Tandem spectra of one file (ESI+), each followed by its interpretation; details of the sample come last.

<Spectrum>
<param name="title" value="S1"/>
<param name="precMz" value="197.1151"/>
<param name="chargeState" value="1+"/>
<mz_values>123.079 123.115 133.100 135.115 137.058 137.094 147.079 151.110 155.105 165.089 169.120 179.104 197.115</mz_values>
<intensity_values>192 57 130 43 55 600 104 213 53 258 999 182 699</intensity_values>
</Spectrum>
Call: The ion is C11H17O3+. Estimated probability 0.99. It comes off at 6.8 min.
Peak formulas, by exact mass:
123.079 = C8H11O+ (loss of C3H6O2)
123.115 = C9H15+ (loss of C2H2O3)
133.100 = C10H13+ (loss of CH2O2 + H2O)
135.115 = C10H15+ (loss of CH2O3)
137.058 = C8H9O2+ (loss of C3H8O)
137.094 = C9H13O+ (loss of C2H4O2)
147.079 = C10H11O+ (loss of CH6O2)
151.110 = C10H15O+ (loss of CH2O2)
155.105 = C9H15O2+ (loss of C2H2O)
165.089 = C10H13O2+ (loss of CH4O)
169.120 = C10H17O2+ (loss of CO)
179.104 = C11H15O2+ (loss of H2O)
197.115 = C11H17O3+ (precursor)

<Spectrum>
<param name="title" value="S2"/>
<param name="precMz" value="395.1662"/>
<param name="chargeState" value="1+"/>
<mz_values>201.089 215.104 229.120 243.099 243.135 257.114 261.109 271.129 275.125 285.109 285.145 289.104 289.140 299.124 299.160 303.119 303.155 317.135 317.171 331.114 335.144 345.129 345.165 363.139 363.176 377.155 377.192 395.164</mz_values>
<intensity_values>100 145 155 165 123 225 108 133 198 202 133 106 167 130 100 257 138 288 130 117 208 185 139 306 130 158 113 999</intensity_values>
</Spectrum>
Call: The ion is C20H27O8+. Estimated probability 1.00. It comes off at 6.8 min.
Peak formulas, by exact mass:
201.089 = C13H13O2+ (loss of C7H14O6)
215.104 = C14H15O2+ (loss of C6H12O6)
229.120 = C15H17O2+ (loss of C5H10O6)
243.099 = C15H15O3+ (loss of C5H12O5)
243.135 = C16H19O2+ (loss of C4H8O6)
257.114 = C16H17O3+ (loss of C4H10O5)
261.109 = C15H17O4+ (loss of C5H10O4)
271.129 = C17H19O3+ (loss of C3H8O5)
275.125 = C16H19O4+ (loss of C4H8O4)
285.109 = C17H17O4+ (loss of C3H10O4)
285.145 = C18H21O3+ (loss of C2H6O5)
289.104 = C16H17O5+ (loss of C4H10O3)
289.140 = C17H21O4+ (loss of C3H6O4)
299.124 = C18H19O4+ (loss of C2H8O4)
299.160 = C19H23O3+ (loss of CH4O5)
303.119 = C17H19O5+ (loss of C3H8O3)
303.155 = C18H23O4+ (loss of C2H4O4)
317.135 = C18H21O5+ (loss of C2H6O3)
317.171 = C19H25O4+ (loss of CH2O4)
331.114 = C18H19O6+ (loss of C2H8O2)
335.144 = C18H23O6+ (loss of C2H4O2)
345.129 = C19H21O6+ (loss of CH6O2)
363.139 = C19H23O7+ (loss of CH4O)
377.155 = C20H25O7+ (loss of H2O)
395.164 = C20H27O8+ (precursor)

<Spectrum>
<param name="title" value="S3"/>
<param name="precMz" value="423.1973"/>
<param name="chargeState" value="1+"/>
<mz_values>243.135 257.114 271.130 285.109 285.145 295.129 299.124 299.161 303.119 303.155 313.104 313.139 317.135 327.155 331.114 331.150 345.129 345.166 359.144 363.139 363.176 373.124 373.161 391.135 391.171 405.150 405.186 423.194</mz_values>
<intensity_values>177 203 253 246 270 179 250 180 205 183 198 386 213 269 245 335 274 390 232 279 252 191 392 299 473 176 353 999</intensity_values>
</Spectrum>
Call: Ion C22H31O8+, likely [M+H]+ of C22H30O8; structure open. Estimated probability 0.92. It comes off at 6.8 min.
Peak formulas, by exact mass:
243.135 = C16H19O2+ (loss of C6H12O6)
257.114 = C16H17O3+ (loss of C6H14O5)
271.130 = C17H19O3+ (loss of C5H12O5)
285.145 = C18H21O3+ (loss of C4H10O5)
295.129 = C19H19O3+ (loss of C3H12O5)
299.161 = C19H23O3+ (loss of C3H8O5)
303.119 = C17H19O5+ (loss of C5H12O3)
303.155 = C18H23O4+ (loss of C4H8O4)
313.139 = C19H21O4+ (loss of C3H10O4)
317.135 = C18H21O5+ (loss of C4H10O3)
327.155 = C20H23O4+ (loss of C2H8O4)
331.150 = C19H23O5+ (loss of C3H8O3)
345.129 = C19H21O6+ (loss of C3H10O2)
345.166 = C20H25O5+ (loss of C2H6O3)
359.144 = C20H23O6+ (loss of C2H8O2)
363.139 = C19H23O7+ (loss of C3H8O)
363.176 = C20H27O6+ (loss of C2H4O2)
373.161 = C21H25O6+ (loss of CH6O2)
391.171 = C21H27O7+ (loss of CH4O)
405.186 = C22H29O7+ (loss of H2O)
423.194 = C22H31O8+ (precursor)

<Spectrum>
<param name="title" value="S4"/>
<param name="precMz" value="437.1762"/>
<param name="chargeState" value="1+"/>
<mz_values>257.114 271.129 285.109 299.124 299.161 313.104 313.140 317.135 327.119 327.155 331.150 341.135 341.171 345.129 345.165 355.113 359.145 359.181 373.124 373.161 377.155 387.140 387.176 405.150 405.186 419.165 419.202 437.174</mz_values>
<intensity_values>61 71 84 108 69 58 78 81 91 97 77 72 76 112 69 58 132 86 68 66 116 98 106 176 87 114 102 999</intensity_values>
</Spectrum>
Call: Tentative composition C22H29O9+. Estimated probability 0.80. It comes off at 6.8 min.
Peak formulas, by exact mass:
257.114 = C16H17O3+ (loss of C6H12O6)
271.129 = C17H19O3+ (loss of C5H10O6)
285.109 = C17H17O4+ (loss of C5H12O5)
299.124 = C18H19O4+ (loss of C4H10O5)
299.161 = C19H23O3+ (loss of C3H6O6)
313.140 = C19H21O4+ (loss of C3H8O5)
317.135 = C18H21O5+ (loss of C4H8O4)
327.119 = C19H19O5+ (loss of C3H10O4)
327.155 = C20H23O4+ (loss of C2H6O5)
331.150 = C19H23O5+ (loss of C3H6O4)
341.135 = C20H21O5+ (loss of C2H8O4)
341.171 = C21H25O4+ (loss of CH4O5)
345.129 = C19H21O6+ (loss of C3H8O3)
345.165 = C20H25O5+ (loss of C2H4O4)
355.113 = C20H19O6+ (loss of C2H10O3)
359.145 = C20H23O6+ (loss of C2H6O3)
359.181 = C21H27O5+ (loss of CH2O4)
373.124 = C20H21O7+ (loss of C2H8O2)
373.161 = C21H25O6+ (loss of CH2O2 + H2O)
377.155 = C20H25O7+ (loss of C2H4O2)
387.140 = C21H23O7+ (loss of CH6O2)
405.150 = C21H25O8+ (loss of CH4O)
419.165 = C22H27O8+ (loss of H2O)
437.174 = C22H29O9+ (precursor)

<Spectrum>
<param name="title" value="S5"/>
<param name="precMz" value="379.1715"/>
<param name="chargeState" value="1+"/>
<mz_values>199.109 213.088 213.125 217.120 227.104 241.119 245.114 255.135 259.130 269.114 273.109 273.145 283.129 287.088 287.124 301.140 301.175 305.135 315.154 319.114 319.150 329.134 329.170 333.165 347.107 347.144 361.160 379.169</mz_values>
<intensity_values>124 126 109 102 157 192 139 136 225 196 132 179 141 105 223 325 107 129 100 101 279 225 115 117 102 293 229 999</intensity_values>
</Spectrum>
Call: The ion is C20H27O7+. Estimated probability 1.00. It comes off at 6.8 min.
Peak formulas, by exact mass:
199.109 = C14H15O+ (loss of C6H12O6)
213.088 = C14H13O2+ (loss of C6H14O5)
213.125 = C15H17O+ (loss of C5H10O6)
217.120 = C14H17O2+ (loss of C6H10O5)
227.104 = C15H15O2+ (loss of C5H12O5)
241.119 = C16H17O2+ (loss of C4H10O5)
245.114 = C15H17O3+ (loss of C5H10O4)
255.135 = C17H19O2+ (loss of C3H8O5)
259.130 = C16H19O3+ (loss of C4H8O4)
269.114 = C17H17O3+ (loss of C3H10O4)
273.109 = C16H17O4+ (loss of C4H10O3)
273.145 = C17H21O3+ (loss of C3H6O4)
283.129 = C18H19O3+ (loss of C2H8O4)
287.124 = C17H19O4+ (loss of C3H8O3)
301.140 = C18H21O4+ (loss of C2H6O3)
301.175 = C19H25O3+ (loss of CH2O4)
305.135 = C17H21O5+ (loss of C3H6O2)
315.154 = C19H23O4+ (loss of CH2O2 + H2O)
319.114 = C17H19O6+ (loss of C3H8O)
319.150 = C18H23O5+ (loss of C2H4O2)
329.134 = C19H21O5+ (loss of CH6O2)
333.165 = C19H25O5+ (loss of CH2O2)
347.144 = C19H23O6+ (loss of CH4O)
361.160 = C20H25O6+ (loss of H2O)
379.169 = C20H27O7+ (precursor)

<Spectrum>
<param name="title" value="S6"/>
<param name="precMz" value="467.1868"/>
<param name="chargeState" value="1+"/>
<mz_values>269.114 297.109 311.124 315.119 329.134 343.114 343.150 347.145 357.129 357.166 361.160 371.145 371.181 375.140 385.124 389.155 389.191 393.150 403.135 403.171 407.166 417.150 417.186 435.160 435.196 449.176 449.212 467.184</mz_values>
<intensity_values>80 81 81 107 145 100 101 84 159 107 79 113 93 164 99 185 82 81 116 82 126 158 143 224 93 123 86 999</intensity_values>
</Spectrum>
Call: The ion is C23H31O10+. Estimated probability 0.99. It comes off at 6.8 min.
Peak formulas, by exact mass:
269.114 = C17H17O3+ (loss of C6H14O7)
315.119 = C18H19O5+ (loss of C5H12O5)
329.134 = C19H21O5+ (loss of C4H10O5)
343.150 = C20H23O5+ (loss of C3H8O5)
347.145 = C19H23O6+ (loss of C4H8O4)
357.129 = C20H21O6+ (loss of C3H10O4)
357.166 = C21H25O5+ (loss of C2H6O5)
361.160 = C20H25O6+ (loss of C3H6O4)
371.145 = C21H23O6+ (loss of C2H8O4)
371.181 = C22H27O5+ (loss of CH4O5)
375.140 = C20H23O7+ (loss of C3H8O3)
385.124 = C21H21O7+ (loss of C2H10O3)
389.155 = C21H25O7+ (loss of C2H6O3)
389.191 = C22H29O6+ (loss of CH2O4)
393.150 = C20H25O8+ (loss of C3H6O2)
403.135 = C21H23O8+ (loss of C2H8O2)
403.171 = C22H27O7+ (loss of CH2O2 + H2O)
407.166 = C21H27O8+ (loss of C2H4O2)
417.150 = C22H25O8+ (loss of CH6O2)
435.160 = C22H27O9+ (loss of CH4O)
449.176 = C23H29O9+ (loss of H2O)
467.184 = C23H31O10+ (precursor)

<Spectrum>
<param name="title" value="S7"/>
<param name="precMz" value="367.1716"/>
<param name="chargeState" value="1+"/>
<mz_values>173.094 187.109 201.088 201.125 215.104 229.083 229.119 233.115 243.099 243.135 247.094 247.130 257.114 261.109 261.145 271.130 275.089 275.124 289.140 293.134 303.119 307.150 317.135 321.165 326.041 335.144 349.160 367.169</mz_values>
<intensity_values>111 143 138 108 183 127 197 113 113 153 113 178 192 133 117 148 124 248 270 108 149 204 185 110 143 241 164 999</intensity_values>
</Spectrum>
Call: Ion C19H27O7+, likely [M+H]+ of C19H26O7; structure open. Estimated probability 0.95. It comes off at 6.9 min.
Peak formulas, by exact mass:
173.094 = C12H13O+ (loss of C7H14O6)
187.109 = C13H15O+ (loss of C6H12O6)
201.088 = C13H13O2+ (loss of C6H14O5)
201.125 = C14H17O+ (loss of C5H10O6)
215.104 = C14H15O2+ (loss of C5H12O5)
229.119 = C15H17O2+ (loss of C4H10O5)
233.115 = C14H17O3+ (loss of C5H10O4)
243.135 = C16H19O2+ (loss of C3H8O5)
247.094 = C14H15O4+ (loss of C5H12O3)
247.130 = C15H19O3+ (loss of C4H8O4)
257.114 = C16H17O3+ (loss of C3H10O4)
261.109 = C15H17O4+ (loss of C4H10O3)
261.145 = C16H21O3+ (loss of C3H6O4)
271.130 = C17H19O3+ (loss of C2H8O4)
275.124 = C16H19O4+ (loss of C3H8O3)
289.140 = C17H21O4+ (loss of C2H6O3)
293.134 = C16H21O5+ (loss of C3H6O2)
303.119 = C17H19O5+ (loss of C2H8O2)
307.150 = C17H23O5+ (loss of C2H4O2)
317.135 = C18H21O5+ (loss of CH6O2)
321.165 = C18H25O5+ (loss of CH2O2)
335.144 = C18H23O6+ (loss of CH4O)
349.160 = C19H25O6+ (loss of H2O)
367.169 = C19H27O7+ (precursor)

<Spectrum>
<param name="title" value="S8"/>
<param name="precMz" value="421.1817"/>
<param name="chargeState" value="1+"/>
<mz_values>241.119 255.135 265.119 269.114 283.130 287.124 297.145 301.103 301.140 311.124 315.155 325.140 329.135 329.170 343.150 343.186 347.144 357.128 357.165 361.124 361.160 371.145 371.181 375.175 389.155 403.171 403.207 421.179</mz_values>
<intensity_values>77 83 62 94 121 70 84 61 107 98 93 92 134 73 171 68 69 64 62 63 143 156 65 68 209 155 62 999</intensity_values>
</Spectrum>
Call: The ion is C22H29O8+. Estimated probability 1.00. It comes off at 6.9 min.
Peak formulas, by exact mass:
241.119 = C16H17O2+ (loss of C6H12O6)
255.135 = C17H19O2+ (loss of C5H10O6)
269.114 = C17H17O3+ (loss of C5H12O5)
283.130 = C18H19O3+ (loss of C4H10O5)
287.124 = C17H19O4+ (loss of C5H10O4)
297.145 = C19H21O3+ (loss of C3H8O5)
301.103 = C17H17O5+ (loss of C5H12O3)
301.140 = C18H21O4+ (loss of C4H8O4)
311.124 = C19H19O4+ (loss of C3H10O4)
315.155 = C19H23O4+ (loss of C3H6O4)
325.140 = C20H21O4+ (loss of C2H8O4)
329.135 = C19H21O5+ (loss of C3H8O3)
329.170 = C20H25O4+ (loss of C2H4O4)
343.150 = C20H23O5+ (loss of C2H6O3)
343.186 = C21H27O4+ (loss of CH2O4)
347.144 = C19H23O6+ (loss of C3H6O2)
357.128 = C20H21O6+ (loss of C2H8O2)
357.165 = C21H25O5+ (loss of CH2O2 + H2O)
361.124 = C19H21O7+ (loss of C3H8O)
361.160 = C20H25O6+ (loss of C2H4O2)
371.145 = C21H23O6+ (loss of CH6O2)
375.175 = C21H27O6+ (loss of CH2O2)
389.155 = C21H25O7+ (loss of CH4O)
403.171 = C22H27O7+ (loss of H2O)
421.179 = C22H29O8+ (precursor)

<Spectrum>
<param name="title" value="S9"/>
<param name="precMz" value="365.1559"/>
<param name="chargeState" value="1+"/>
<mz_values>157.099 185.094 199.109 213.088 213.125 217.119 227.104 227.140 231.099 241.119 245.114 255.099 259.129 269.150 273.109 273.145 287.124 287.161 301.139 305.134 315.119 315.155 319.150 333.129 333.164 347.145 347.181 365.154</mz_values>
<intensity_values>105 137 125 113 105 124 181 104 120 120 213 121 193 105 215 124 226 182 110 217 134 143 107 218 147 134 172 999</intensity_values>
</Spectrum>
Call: The ion is C19H25O7+. Estimated probability 1.00. It comes off at 6.9 min.
Peak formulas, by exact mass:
157.099 = C12H13+
185.094 = C13H13O+ (loss of C6H12O6)
199.109 = C14H15O+ (loss of C5H10O6)
213.088 = C14H13O2+ (loss of C5H12O5)
213.125 = C15H17O+ (loss of C4H8O6)
217.119 = C14H17O2+ (loss of C5H8O5)
227.104 = C15H15O2+ (loss of C4H10O5)
227.140 = C16H19O+ (loss of C3H6O6)
231.099 = C14H15O3+ (loss of C5H10O4)
241.119 = C16H17O2+ (loss of C3H8O5)
245.114 = C15H17O3+ (loss of C4H8O4)
255.099 = C16H15O3+ (loss of C3H10O4)
259.129 = C16H19O3+ (loss of C3H6O4)
269.150 = C18H21O2+ (loss of CH4O5)
273.109 = C16H17O4+ (loss of C3H8O3)
273.145 = C17H21O3+ (loss of C2H4O4)
287.124 = C17H19O4+ (loss of C2H6O3)
287.161 = C18H23O3+ (loss of CH2O4)
301.139 = C18H21O4+ (loss of CH2O2 + H2O)
305.134 = C17H21O5+ (loss of C2H4O2)
315.119 = C18H19O5+ (loss of CH6O2)
319.150 = C18H23O5+ (loss of CH2O2)
333.129 = C18H21O6+ (loss of CH4O)
347.145 = C19H23O6+ (loss of H2O)
365.154 = C19H25O7+ (precursor)

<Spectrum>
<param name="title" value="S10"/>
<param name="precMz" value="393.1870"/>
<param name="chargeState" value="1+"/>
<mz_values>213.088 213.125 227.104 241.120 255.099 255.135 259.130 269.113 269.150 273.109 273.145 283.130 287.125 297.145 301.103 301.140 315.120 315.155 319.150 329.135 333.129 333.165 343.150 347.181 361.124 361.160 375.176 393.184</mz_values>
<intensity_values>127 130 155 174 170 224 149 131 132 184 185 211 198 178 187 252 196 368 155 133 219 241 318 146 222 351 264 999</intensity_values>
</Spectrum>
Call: The ion is C21H29O7+. Estimated probability 0.99. It comes off at 6.9 min.
Peak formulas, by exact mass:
213.088 = C14H13O2+ (loss of C7H16O5)
213.125 = C15H17O+ (loss of C6H12O6)
227.104 = C15H15O2+ (loss of C6H14O5)
241.120 = C16H17O2+ (loss of C5H12O5)
255.135 = C17H19O2+ (loss of C4H10O5)
259.130 = C16H19O3+ (loss of C5H10O4)
269.150 = C18H21O2+ (loss of C3H8O5)
273.109 = C16H17O4+ (loss of C5H12O3)
273.145 = C17H21O3+ (loss of C4H8O4)
283.130 = C18H19O3+ (loss of C3H10O4)
287.125 = C17H19O4+ (loss of C4H10O3)
297.145 = C19H21O3+ (loss of C2H8O4)
301.140 = C18H21O4+ (loss of C3H8O3)
315.120 = C18H19O5+ (loss of C3H10O2)
315.155 = C19H23O4+ (loss of C2H6O3)
319.150 = C18H23O5+ (loss of C3H6O2)
329.135 = C19H21O5+ (loss of C2H8O2)
333.129 = C18H21O6+ (loss of C3H8O)
333.165 = C19H25O5+ (loss of C2H4O2)
343.150 = C20H23O5+ (loss of CH6O2)
347.181 = C20H27O5+ (loss of CH2O2)
361.160 = C20H25O6+ (loss of CH4O)
375.176 = C21H27O6+ (loss of H2O)
393.184 = C21H29O7+ (precursor)

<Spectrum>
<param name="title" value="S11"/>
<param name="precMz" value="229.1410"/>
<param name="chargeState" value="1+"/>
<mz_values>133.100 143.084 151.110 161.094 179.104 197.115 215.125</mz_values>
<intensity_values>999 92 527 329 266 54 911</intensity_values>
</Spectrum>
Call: Ion C12H21O4+, likely [M+H]+ of C12H20O4; structure open. Estimated probability 0.97. It comes off at 6.9 min.
Peak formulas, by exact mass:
133.100 = C10H13+ (loss of C2H8O4)
143.084 = C11H11+ (loss of CH10O4)
151.110 = C10H15O+ (loss of C2H6O3)
161.094 = C11H13O+ (loss of CH8O3)
179.104 = C11H15O2+ (loss of CH6O2)
197.115 = C11H17O3+ (loss of CH4O)
215.125 = C11H19O4+ (loss of CH2)

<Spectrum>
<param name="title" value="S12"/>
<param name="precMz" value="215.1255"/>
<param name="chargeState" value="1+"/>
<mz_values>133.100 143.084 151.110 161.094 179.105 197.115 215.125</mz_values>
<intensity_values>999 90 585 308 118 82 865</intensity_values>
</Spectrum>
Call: The ion is C11H19O4+. Estimated probability 1.00. It comes off at 6.9 min.
Peak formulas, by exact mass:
133.100 = C10H13+ (loss of CH6O4)
143.084 = C11H11+ (loss of H8O4)
151.110 = C10H15O+ (loss of CH2O2 + H2O)
161.094 = C11H13O+ (loss of 3 H2O)
179.105 = C11H15O2+ (loss of 2 H2O)
197.115 = C11H17O3+ (loss of H2O)
215.125 = C11H19O4+ (precursor)

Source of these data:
Mass spectrometer: Orbitrap Fusion
Preparation in this study: Positive mode LC-MS/MS on an Orbitrap Fusion; MS2 acquisition.
Method: positive mode, MS2, Orbitrap Fusion
Title: DOM Interlab-LCMS 2021 - lab20
MassIVE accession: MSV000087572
